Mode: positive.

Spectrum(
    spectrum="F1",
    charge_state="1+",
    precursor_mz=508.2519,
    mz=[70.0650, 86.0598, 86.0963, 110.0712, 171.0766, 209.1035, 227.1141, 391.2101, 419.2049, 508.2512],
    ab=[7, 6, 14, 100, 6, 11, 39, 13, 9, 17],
    annotation=["C4H8N+", "C4H8NO+", "C5H12N+", "C5H8N3+", "C7H11N2O3+", "C9H13N4O2+", "C9H15N4O3+", "", "", "C22H34N7O7+ precursor"]
)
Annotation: Ion C22H34N7O7+, likely [M+H]+ of C22H33N7O7; structure open. Class: Polypeptides. Retention 2.7 min.
Ranked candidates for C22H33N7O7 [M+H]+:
0.21 CCC(C)C(NC(=O)CNC(=O)C1CCC(=O)N1)C(=O)NC(Cc1cnc[nH]1)C(=O)NC(C)C(=O)O (in silico)
0.79 none of these

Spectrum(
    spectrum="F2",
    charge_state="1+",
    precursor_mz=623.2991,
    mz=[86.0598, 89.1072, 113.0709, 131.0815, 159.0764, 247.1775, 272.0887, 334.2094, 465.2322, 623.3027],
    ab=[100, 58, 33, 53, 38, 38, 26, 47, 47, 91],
    annotation=["C4H8NO+", "C4H13N2+", "C5H9N2O+", "C5H11N2O2+", "C6H11N2O3+", "", "C11H10N7O2+", "", "", "C23H43N8O12+ precursor"]
)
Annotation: Ion C23H43N8O12+, likely [M+H]+ of C23H42N8O12; structure open. Class: Carboxylic acids and derivatives. Retention 2.9 min.

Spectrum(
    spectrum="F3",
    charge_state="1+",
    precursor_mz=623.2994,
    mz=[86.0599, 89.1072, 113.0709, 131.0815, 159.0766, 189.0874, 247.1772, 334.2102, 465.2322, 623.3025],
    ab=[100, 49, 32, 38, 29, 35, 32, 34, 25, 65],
    annotation=["C4H8NO+", "C4H13N2+", "C5H9N2O+", "C5H11N2O2+", "C6H11N2O3+", "", "C10H23N4O3+", "", "", "C23H43N8O12+ precursor"]
)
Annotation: Ion C23H43N8O12+, likely [M+H]+ of C23H42N8O12; structure open. Class: Carboxylic acids and derivatives. Retention 2.9 min.

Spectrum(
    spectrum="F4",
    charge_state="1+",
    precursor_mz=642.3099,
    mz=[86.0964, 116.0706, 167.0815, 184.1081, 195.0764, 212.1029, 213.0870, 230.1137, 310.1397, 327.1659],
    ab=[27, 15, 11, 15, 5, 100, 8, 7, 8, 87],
    annotation=["C5H12N+", "C5H10NO2+", "C8H11N2O2+", "C8H14N3O2+", "C9H11N2O3+", "C9H14N3O3+", "C9H13N2O4+", "", "C14H20N3O5+", "C14H23N4O5+"]
)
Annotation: The ion is C27H44N7O11+. Class: Polypeptides. Retention 3.0 min.

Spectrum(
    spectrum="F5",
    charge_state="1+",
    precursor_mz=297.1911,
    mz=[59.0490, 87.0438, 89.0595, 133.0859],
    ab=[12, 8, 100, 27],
    annotation=["C3H7O+", "C4H7O2+", "C4H9O2+", ""]
)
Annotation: The ion is C13H29O7+. Class: Organooxygen compounds. Retention 3.2 min.

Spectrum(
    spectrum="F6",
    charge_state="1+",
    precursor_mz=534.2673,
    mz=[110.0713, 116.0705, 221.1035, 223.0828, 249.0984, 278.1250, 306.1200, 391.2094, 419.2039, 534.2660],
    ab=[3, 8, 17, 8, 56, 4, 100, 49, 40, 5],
    annotation=["", "C5H10NO2+", "C10H13N4O2+", "C9H11N4O3+", "C11H13N4O3+", "C12H16N5O3+", "C13H16N5O4+", "C18H27N6O4+", "C19H27N6O5+", "C24H36N7O7+ precursor"]
)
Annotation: Ion C24H36N7O7+, likely [M+H]+ of C24H35N7O7; structure open. Retention 3.3 min.
Ranked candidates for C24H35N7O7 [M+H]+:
0.07 CCC(C)C(NC(=O)CNC(=O)C(Cc1cnc[nH]1)NC(=O)C1CCC(=O)N1)C(=O)N1CCCC1C(=O)O (in silico)
0.03 CC(C)CC(NC(=O)CNC(=O)C(Cc1cnc[nH]1)NC(=O)C1CCC(=O)N1)C(=O)N1CCCC1C(=O)O (in silico)
0.90 none of these

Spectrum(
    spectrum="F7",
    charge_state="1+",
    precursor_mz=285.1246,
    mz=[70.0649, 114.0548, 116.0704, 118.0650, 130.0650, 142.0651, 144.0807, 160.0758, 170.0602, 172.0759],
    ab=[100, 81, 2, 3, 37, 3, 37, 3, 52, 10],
    annotation=["C4H8N+", "C5H8NO2+", "", "", "C9H8N+", "", "C10H10N+", "", "C11H8NO+", "C11H10NO+"]
)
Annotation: The ion is C16H17N2O3+. Class: Carboxylic acids and derivatives. Retention 3.6 min.
Ranked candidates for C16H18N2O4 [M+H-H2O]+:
0.13 O=C(O)C1CCCN1C(=O)C(O)Cc1c[nH]c2ccccc12 (in silico)
0.87 none of these

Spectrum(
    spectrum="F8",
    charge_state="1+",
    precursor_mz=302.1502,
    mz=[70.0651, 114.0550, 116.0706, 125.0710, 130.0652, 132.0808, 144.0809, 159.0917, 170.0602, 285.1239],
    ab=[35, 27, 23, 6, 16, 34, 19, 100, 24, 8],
    annotation=["", "", "", "", "", "C9H10N+", "C10H10N+", "C10H11N2+", "C11H8NO+", "C16H17N2O3+ loss of NH3"]
)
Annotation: [M+H]+ of C16H19N3O3. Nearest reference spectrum trp-pro, NC(Cc1c[nH]c2ccccc12)C(=O)N1CCCC1C(=O)O; the fit is partial, so an isomer is as likely. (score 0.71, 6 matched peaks). Retention 3.6 min.

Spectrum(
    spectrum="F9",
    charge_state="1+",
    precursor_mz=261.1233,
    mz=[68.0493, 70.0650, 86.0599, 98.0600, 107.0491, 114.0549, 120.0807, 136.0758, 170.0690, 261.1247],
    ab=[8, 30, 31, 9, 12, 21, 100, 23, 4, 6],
    annotation=["C4H6N+", "C4H8N+", "C4H8NO+", "C5H8NO+", "C7H7O+", "C5H8NO2+", "C8H10N+", "C8H10NO+", "", "C14H17N2O3+ precursor"]
)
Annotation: Ion C14H17N2O3+, likely [M+H]+ of C14H16N2O3; structure open. Class: Carboxylic acids and derivatives. Retention 3.6 min.
Ranked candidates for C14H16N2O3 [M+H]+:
0.30 cyclo(Phe-4-Hyp), O=C1C(Cc2ccccc2)N=C(O)C2CC(O)CN12
0.27 cyclo(tyrosyl-prolyl), O=C1NC(Cc2ccc(O)cc2)C(=O)N2CCCC12
0.09 cyclo(-L-Phe-D-6-Hyp), O=C1C(Cc2ccccc2)N=C(O)C2(O)CCCN12
0.03 O=C1NC(Cc2ccccc2)C(=O)N2CCC(O)C12
0.31 none of these

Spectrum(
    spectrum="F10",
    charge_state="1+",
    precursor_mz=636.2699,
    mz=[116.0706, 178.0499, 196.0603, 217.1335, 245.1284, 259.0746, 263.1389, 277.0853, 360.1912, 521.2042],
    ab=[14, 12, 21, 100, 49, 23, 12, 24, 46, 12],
    annotation=["C5H10NO2+", "C9H8NO3+", "C9H10NO4+", "C13H17N2O+", "C14H17N2O2+", "", "C14H19N2O3+", "", "", "C27H29N4O7+"]
)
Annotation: Ion C29H42N5O9S+, likely [M+H]+ of C29H41N5O9S; structure open. Class: Polypeptides. Retention 3.7 min.
Ranked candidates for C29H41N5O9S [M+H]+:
0.22 CS(=O)CCC(NC(=O)C(N)CCC(=O)O)C(=O)N1CCCC1C(=O)NC(Cc1ccccc1)C(=O)N1CCCC1C(=O)O (in silico)
0.78 none of these

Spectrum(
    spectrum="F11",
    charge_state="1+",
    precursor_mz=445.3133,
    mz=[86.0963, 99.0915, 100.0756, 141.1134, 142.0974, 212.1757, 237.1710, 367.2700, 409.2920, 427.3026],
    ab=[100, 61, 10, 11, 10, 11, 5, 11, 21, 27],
    annotation=["C5H12N+", "C5H11N2+", "C5H10NO+", "C6H13N4+", "C6H12N3O+", "C11H22N3O+", "C12H21N4O+", "C19H35N4O3+ loss of CH6N2O2", "C20H37N6O3+ loss of 2 H2O", "C20H39N6O4+ loss of H2O"]
)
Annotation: Ion C20H41N6O5+, likely [M+H]+ of C20H40N6O5; structure open. Retention 3.7 min.

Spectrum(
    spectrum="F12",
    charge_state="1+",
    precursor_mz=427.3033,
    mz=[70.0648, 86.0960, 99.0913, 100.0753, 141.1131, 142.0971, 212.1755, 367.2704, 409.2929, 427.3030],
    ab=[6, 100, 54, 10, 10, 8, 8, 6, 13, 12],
    annotation=["C4H8N+", "C5H12N+", "C5H11N2+", "C5H10NO+", "C6H13N4+", "C6H12N3O+", "C11H22N3O+", "C19H35N4O3+ loss of CH4N2O", "C20H37N6O3+ loss of H2O", "C20H39N6O4+ precursor"]
)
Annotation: C20H38N6O4, seen as [M+H]+. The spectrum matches leupeptin, O=C(NC(CC(C)C)C(=O)NC(C=O)CCCN=C(N)N)C(CC(C)C)NC(C)=O (MSI level 2). A positional isomer or stereoisomer could give the same spectrum. May be an in-source fragment of F11. Retention 3.7 min.

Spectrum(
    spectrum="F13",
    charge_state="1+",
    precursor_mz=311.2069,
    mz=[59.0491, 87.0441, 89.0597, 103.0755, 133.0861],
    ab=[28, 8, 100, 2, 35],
    annotation=["C3H7O+", "C4H7O2+", "C4H9O2+", "", ""]
)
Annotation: Ion C14H31O7+, likely [M+H]+ of C14H30O7; structure open. Class: Organooxygen compounds. Retention 3.7 min.
Ranked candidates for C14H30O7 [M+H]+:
0.08 CC(O)COC(C)COCCOCCOCCOCCO (in silico)
0.07 CC(CO)OCC(C)OCCOCCOCCOCCO (in silico)
0.03 CC(O)COCCOCCOCCOCCOCC(C)O (in silico)
0.82 none of these

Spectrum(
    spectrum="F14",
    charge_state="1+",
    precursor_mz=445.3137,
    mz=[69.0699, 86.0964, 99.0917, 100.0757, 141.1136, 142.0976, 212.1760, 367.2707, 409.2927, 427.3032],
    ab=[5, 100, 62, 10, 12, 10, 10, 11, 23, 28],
    annotation=["C5H9+", "C5H12N+", "C5H11N2+", "C5H10NO+", "C6H13N4+", "C6H12N3O+", "C11H22N3O+", "C19H35N4O3+ loss of CH6N2O2", "C20H37N6O3+ loss of 2 H2O", "C20H39N6O4+ loss of H2O"]
)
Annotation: Ion C20H41N6O5+, likely [M+H]+ of C20H40N6O5; structure open. Class: Carboxylic acids and derivatives. Retention 3.8 min.

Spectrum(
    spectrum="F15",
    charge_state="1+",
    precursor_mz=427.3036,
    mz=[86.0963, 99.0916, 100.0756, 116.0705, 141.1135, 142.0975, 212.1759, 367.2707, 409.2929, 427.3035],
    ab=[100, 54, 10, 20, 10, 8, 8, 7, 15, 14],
    annotation=["C5H12N+", "C5H11N2+", "C5H10NO+", "", "C6H13N4+", "C6H12N3O+", "C11H22N3O+", "C19H35N4O3+ loss of CH4N2O", "C20H37N6O3+ loss of H2O", "C20H39N6O4+ precursor"]
)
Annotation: Neutral formula C20H38N6O4 ([M+H]+); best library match leupeptin, SMILES CC(=O)NC(CC(C)C)C(=O)NC(CC(C)C)C(=O)NC(C=O)CCCN=C(N)N. Isomers are not excluded. Class: Carboxylic acids and derivatives. May be an in-source fragment of F14. Retention 3.8 min.

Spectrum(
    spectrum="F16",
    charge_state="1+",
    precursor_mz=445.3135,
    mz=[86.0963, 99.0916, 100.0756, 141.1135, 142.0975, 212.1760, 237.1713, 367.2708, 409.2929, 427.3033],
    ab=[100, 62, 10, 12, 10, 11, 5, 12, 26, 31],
    annotation=["C5H12N+", "C5H11N2+", "C5H10NO+", "C6H13N4+", "C6H12N3O+", "C11H22N3O+", "C12H21N4O+", "C19H35N4O3+ loss of CH6N2O2", "C20H37N6O3+ loss of 2 H2O", "C20H39N6O4+ loss of H2O"]
)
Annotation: Ion C20H41N6O5+, likely [M+H]+ of C20H40N6O5; structure open. Class: Carboxylic acids and derivatives. Retention 3.8 min.

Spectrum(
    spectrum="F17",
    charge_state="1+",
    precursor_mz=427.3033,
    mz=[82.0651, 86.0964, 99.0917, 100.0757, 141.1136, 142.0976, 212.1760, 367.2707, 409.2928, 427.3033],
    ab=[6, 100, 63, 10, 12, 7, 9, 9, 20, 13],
    annotation=["C5H8N+", "C5H12N+", "C5H11N2+", "C5H10NO+", "C6H13N4+", "C6H12N3O+", "C11H22N3O+", "C19H35N4O3+ loss of CH4N2O", "C20H37N6O3+ loss of H2O", "C20H39N6O4+ precursor"]
)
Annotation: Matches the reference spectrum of leupeptin. Formula C20H38N6O4, ion [M+H]+, structure CC(=O)NC(CC(C)C)C(=O)NC(CC(C)C)C(=O)NC(C=O)CCCN=C(N)N. Stereochemistry is not determined. Co-elutes with F16, which gives this ion as a fragment: possibly formed in the source. Retention 3.9 min.

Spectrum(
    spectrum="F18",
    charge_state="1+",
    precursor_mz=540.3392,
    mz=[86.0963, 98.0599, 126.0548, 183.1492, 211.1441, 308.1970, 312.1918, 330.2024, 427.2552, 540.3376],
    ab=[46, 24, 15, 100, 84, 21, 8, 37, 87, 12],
    annotation=["C5H12N+", "C5H8NO+", "C6H8NO2+", "C10H19N2O+", "C11H19N2O2+", "C16H26N3O3+", "C15H26N3O4+", "C15H28N3O5+", "C20H35N4O6+", "C26H46N5O7+ precursor"]
)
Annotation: Ion C26H46N5O7+, likely [M+H]+ of C26H45N5O7; structure open. Retention 3.9 min.
Ranked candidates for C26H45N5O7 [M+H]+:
0.46 CCC(C)C(N)C(=O)N1CCCC1C(=O)N1CCCC1C(=O)NC(CC(C)C)C(=O)NC(C(=O)O)C(C)O
0.04 CCC(C)C(N)C(=O)N1CCCC1C(=O)N1CCCC1C(=O)NC(C(=O)NC(C(=O)O)C(C)O)C(C)CC (in silico)
0.03 CC(C)CC(N)C(=O)N1CCCC1C(=O)N1CCCC1C(=O)NC(CC(C)C)C(=O)NC(C(=O)O)C(C)O (in silico)
0.47 none of these

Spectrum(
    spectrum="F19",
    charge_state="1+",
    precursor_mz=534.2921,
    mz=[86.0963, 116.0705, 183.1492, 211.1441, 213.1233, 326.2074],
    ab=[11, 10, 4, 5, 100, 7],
    annotation=["C5H12N+", "C5H10NO2+", "C10H19N2O+", "C11H19N2O2+", "C10H17N2O3+", "C16H28N3O4+"]
)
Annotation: Ion C26H40N5O7+, likely [M+H]+ of C26H39N5O7; structure open. Retention 3.9 min.

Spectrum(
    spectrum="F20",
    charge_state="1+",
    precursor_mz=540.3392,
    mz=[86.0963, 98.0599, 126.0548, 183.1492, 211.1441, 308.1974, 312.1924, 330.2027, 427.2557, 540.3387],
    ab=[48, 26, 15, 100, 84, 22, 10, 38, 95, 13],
    annotation=["C5H12N+", "C5H8NO+", "C6H8NO2+", "C10H19N2O+", "C11H19N2O2+", "C16H26N3O3+", "C15H26N3O4+", "C15H28N3O5+", "C20H35N4O6+", "C26H46N5O7+ precursor"]
)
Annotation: Ion C26H46N5O7+, likely [M+H]+ of C26H45N5O7; structure open. Retention 3.9 min.
Ranked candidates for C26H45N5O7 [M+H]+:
0.46 CCC(C)C(N)C(=O)N1CCCC1C(=O)N1CCCC1C(=O)NC(CC(C)C)C(=O)NC(C(=O)O)C(C)O
0.04 CCC(C)C(N)C(=O)N1CCCC1C(=O)N1CCCC1C(=O)NC(C(=O)NC(C(=O)O)C(C)O)C(C)CC (in silico)
0.03 CC(C)CC(N)C(=O)N1CCCC1C(=O)N1CCCC1C(=O)NC(CC(C)C)C(=O)NC(C(=O)O)C(C)O (in silico)
0.47 none of these

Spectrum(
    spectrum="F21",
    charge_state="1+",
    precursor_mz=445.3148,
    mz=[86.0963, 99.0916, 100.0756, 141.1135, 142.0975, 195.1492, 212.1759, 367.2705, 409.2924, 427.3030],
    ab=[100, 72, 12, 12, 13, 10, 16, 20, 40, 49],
    annotation=["C5H12N+", "C5H11N2+", "C5H10NO+", "C6H13N4+", "C6H12N3O+", "C11H19N2O+", "C11H22N3O+", "C19H35N4O3+ loss of CH6N2O2", "C20H37N6O3+ loss of 2 H2O", "C20H39N6O4+ loss of H2O"]
)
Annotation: Ion C20H41N6O5+, likely [M+H]+ of C20H40N6O5; structure open. Class: Carboxylic acids and derivatives. Retention 4.0 min.

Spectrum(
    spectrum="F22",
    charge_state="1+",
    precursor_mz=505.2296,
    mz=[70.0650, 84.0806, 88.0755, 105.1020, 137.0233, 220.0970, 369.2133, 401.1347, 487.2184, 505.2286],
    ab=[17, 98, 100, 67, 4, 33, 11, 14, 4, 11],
    annotation=["C4H8N+", "C5H10N+", "C4H10NO+", "C4H13N2O+", "C7H5O3+", "C12H14NO3+", "C17H29N4O5+", "C20H21N2O7+", "C24H31N4O7+ loss of H2O", "C24H33N4O8+ precursor"]
)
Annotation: Ion C24H33N4O8+, likely [M+H]+ of C24H32N4O8; structure open. Class: Benzene and substituted derivatives. Retention 4.0 min.

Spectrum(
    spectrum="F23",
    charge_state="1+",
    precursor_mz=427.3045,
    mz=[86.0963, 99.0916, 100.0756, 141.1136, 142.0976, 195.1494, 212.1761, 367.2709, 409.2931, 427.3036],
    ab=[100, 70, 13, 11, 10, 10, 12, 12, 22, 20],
    annotation=["C5H12N+", "C5H11N2+", "C5H10NO+", "C6H13N4+", "C6H12N3O+", "C11H19N2O+", "C11H22N3O+", "C19H35N4O3+ loss of CH4N2O", "C20H37N6O3+ loss of H2O", "C20H39N6O4+ precursor"]
)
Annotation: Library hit: leupeptin; C20H38N6O4; [M+H]+; CC(=O)NC(CC(C)C)C(=O)NC(CC(C)C)C(=O)NC(C=O)CCCN=C(N)N. Isomers are not excluded. (Organic acids and derivatives / Carboxylic acids and derivatives) May be an in-source fragment of F21. Retention 4.0 min.

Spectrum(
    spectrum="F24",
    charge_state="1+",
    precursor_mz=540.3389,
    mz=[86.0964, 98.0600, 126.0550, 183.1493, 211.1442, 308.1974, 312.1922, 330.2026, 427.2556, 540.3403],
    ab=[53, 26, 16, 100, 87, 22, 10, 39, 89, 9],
    annotation=["C5H12N+", "C5H8NO+", "C6H8NO2+", "C10H19N2O+", "C11H19N2O2+", "C16H26N3O3+", "C15H26N3O4+", "C15H28N3O5+", "C20H35N4O6+", "C26H46N5O7+ precursor"]
)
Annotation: Ion C26H46N5O7+, likely [M+H]+ of C26H45N5O7; structure open. Retention 4.0 min.
Ranked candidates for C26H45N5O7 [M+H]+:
0.46 CCC(C)C(N)C(=O)N1CCCC1C(=O)N1CCCC1C(=O)NC(CC(C)C)C(=O)NC(C(=O)O)C(C)O
0.04 CCC(C)C(N)C(=O)N1CCCC1C(=O)N1CCCC1C(=O)NC(C(=O)NC(C(=O)O)C(C)O)C(C)CC (in silico)
0.03 CC(C)CC(N)C(=O)N1CCCC1C(=O)N1CCCC1C(=O)NC(CC(C)C)C(=O)NC(C(=O)O)C(C)O (in silico)
0.47 none of these

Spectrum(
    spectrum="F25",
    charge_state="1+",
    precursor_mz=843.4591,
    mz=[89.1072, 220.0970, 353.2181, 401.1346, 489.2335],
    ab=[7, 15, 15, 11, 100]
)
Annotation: Unknown. Retention 4.1 min.

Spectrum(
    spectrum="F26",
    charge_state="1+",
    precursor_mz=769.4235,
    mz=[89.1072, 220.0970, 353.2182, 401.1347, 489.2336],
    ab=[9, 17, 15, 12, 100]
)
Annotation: No annotation. Retention 4.1 min.

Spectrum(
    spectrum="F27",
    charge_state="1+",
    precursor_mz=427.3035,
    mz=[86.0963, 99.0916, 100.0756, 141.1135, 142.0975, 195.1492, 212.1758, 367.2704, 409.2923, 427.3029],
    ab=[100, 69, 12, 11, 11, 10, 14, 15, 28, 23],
    annotation=["C5H12N+", "C5H11N2+", "C5H10NO+", "C6H13N4+", "C6H12N3O+", "C11H19N2O+", "C11H22N3O+", "C19H35N4O3+ loss of CH4N2O", "C20H37N6O3+ loss of H2O", "C20H39N6O4+ precursor"]
)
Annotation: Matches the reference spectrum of leupeptin. Formula C20H38N6O4, ion [M+H]+, structure CC(=O)NC(CC(C)C)C(=O)NC(CC(C)C)C(=O)NC(C=O)CCCN=C(N)N. Stereochemistry is not determined. (Organic acids and derivatives > Carboxylic acids and derivatives). Retention 4.1 min.

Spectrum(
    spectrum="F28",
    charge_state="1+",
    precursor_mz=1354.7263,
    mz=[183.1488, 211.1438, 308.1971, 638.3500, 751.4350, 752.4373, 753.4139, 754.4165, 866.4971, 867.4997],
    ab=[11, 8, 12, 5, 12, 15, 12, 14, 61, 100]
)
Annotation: No confident match or formula. Retention 4.1 min.

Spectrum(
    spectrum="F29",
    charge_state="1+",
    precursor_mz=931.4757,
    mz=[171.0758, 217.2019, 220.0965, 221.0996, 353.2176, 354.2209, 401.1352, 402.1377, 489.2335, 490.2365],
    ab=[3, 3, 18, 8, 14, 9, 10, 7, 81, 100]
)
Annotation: No confident match or formula. Retention 4.1 min.

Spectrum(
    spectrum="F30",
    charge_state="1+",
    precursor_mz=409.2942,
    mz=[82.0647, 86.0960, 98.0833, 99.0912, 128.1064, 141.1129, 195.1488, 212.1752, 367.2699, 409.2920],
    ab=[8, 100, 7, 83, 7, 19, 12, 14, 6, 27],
    annotation=["C5H8N+", "C5H12N+", "", "C5H11N2+", "C7H14NO+", "C6H13N4+", "C11H19N2O+", "C11H22N3O+", "C19H35N4O3+ loss of CH2N2", "C20H37N6O3+ precursor"]
)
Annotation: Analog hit: leupeptin | CC(=O)NC(CC(C)C)C(=O)NC(CC(C)C)C(=O)NC(C=O)CCCN=C(N)N | [M+H]+ | delta -18.0106 | -H2O. That gives C20H37N6O3+. Probably water lost: an anhydro form, or an in-source dehydration ion of the same compound; the site is not known. Treat the relationship as a lead only. May be an in-source fragment of F27. Retention 4.1 min.

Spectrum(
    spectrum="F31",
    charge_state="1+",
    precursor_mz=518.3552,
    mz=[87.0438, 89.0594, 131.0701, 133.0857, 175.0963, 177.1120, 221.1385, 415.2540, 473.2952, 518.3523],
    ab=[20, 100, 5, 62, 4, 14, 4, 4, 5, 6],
    annotation=["C4H7O2+", "C4H9O2+", "C6H11O3+", "", "C8H15O4+", "C8H17O4+", "", "", "C21H45O11+ loss of C2H7N", "C23H52NO11+ precursor"]
)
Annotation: Ion C23H52NO11+, likely [M+NH4]+ of C23H48O11; structure open. Class: Organooxygen compounds. Retention 4.1 min.

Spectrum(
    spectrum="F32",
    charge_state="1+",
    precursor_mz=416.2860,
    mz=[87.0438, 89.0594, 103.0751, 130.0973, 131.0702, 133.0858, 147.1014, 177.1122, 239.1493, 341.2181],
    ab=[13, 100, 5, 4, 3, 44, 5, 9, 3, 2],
    annotation=["C4H7O2+", "C4H9O2+", "C5H11O2+", "", "", "", "C7H15O3+", "C8H17O4+", "", ""]
)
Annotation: Ion C18H42NO9+, likely [M+NH4]+ of C18H38O9; structure open. Class: Organooxygen compounds. Retention 4.2 min.
Ranked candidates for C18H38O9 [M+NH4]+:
0.13 CC(O)COC(C)COCCOCCOCCOCCOCCOCCO (in silico)
0.05 COCCOCCOCCOCCOCCOCCOCCOCCCO
0.05 COCCOCCOCCOCCOCCOCCOCCOCCOC
0.03 CC(CO)OCC(C)OCCOCCOCCOCCOCCOCCO (in silico)
0.74 none of these

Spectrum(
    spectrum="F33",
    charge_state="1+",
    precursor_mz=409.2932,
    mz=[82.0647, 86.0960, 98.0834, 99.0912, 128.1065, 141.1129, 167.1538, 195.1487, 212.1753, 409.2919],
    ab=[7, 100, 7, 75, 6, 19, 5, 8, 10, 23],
    annotation=["C5H8N+", "C5H12N+", "", "C5H11N2+", "C7H14NO+", "C6H13N4+", "C10H19N2+", "C11H19N2O+", "C11H22N3O+", "C20H37N6O3+ precursor"]
)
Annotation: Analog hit: leupeptin | CC(=O)NC(CC(C)C)C(=O)NC(CC(C)C)C(=O)NC(C=O)CCCN=C(N)N | [M+H]+ | delta -18.0106 | -H2O. Ion formula C20H37N6O3+. Probably water lost: an anhydro form, or an in-source dehydration ion of the same compound; the site is not known. The formula is firmer than the structure. Retention 4.2 min.

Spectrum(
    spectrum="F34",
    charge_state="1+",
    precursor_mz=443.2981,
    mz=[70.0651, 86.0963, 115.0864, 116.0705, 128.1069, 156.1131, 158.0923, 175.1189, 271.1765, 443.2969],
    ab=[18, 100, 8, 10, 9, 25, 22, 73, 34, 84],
    annotation=["C4H8N+", "C5H12N+", "C5H11N2O+", "C5H10NO2+", "C7H14NO+", "C7H14N3O+", "C6H12N3O2+", "C6H15N4O2+", "C12H23N4O3+", "C20H39N6O5+ precursor"]
)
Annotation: Ion C20H39N6O5+, likely [M+H]+ of C20H38N6O5; structure open. Retention 4.2 min.
Ranked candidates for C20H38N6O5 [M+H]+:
0.30 Leupeptin acid, CC(=O)NC(CC(C)C)C(=O)NC(CC(C)C)C(=O)NC(CCCN=C(N)N)C(=O)O
0.70 none of these

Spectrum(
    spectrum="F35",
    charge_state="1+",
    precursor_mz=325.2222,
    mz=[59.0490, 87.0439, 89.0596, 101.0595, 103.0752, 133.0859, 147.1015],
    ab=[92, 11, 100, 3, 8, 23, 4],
    annotation=["C3H7O+", "C4H7O2+", "C4H9O2+", "", "C5H11O2+", "", ""]
)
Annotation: Ion C15H33O7+, likely [M+H]+ of C15H32O7; structure open. Class: Organooxygen compounds. Retention 4.2 min.
Ranked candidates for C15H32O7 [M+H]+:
0.06 OCCCOCCCOCCCOCCOCCOCCO (in silico)
0.05 CCOCCOCCOCCOCCOCCOCCOC
0.03 COCCOCCCOCCOCCOCCOCCOC (in silico)
0.86 none of these

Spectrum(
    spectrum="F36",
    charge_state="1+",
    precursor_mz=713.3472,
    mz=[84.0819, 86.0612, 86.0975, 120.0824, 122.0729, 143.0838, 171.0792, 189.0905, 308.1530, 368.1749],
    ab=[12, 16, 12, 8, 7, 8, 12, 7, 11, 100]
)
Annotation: Not annotated. Retention 4.3 min.

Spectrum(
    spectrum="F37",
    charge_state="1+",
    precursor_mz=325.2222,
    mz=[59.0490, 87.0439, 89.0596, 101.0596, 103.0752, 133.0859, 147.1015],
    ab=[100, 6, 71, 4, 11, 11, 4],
    annotation=["C3H7O+", "C4H7O2+", "C4H9O2+", "C5H9O2+", "C5H11O2+", "", "C7H15O3+"]
)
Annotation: Ion C15H33O7+, likely [M+H]+ of C15H32O7; structure open. Class: Organooxygen compounds. Retention 4.3 min.
Ranked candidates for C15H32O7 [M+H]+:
0.06 OCCCOCCCOCCCOCCOCCOCCO (in silico)
0.05 CCOCCOCCOCCOCCOCCOCCOC
0.03 COCCOCCCOCCOCCOCCOCCOC (in silico)
0.86 none of these

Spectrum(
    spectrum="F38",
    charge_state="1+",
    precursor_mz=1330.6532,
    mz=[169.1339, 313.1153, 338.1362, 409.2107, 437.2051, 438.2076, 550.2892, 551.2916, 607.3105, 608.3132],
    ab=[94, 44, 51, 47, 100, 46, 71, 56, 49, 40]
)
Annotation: No annotation. Retention 4.3 min.

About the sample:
Organism or sample type: Burkholderia
Instrument: Orbitrap ID-X
Run details: extract: XAD resin; method: Orbitrap ID-X LC-MS/MS; medium: M9
Dataset: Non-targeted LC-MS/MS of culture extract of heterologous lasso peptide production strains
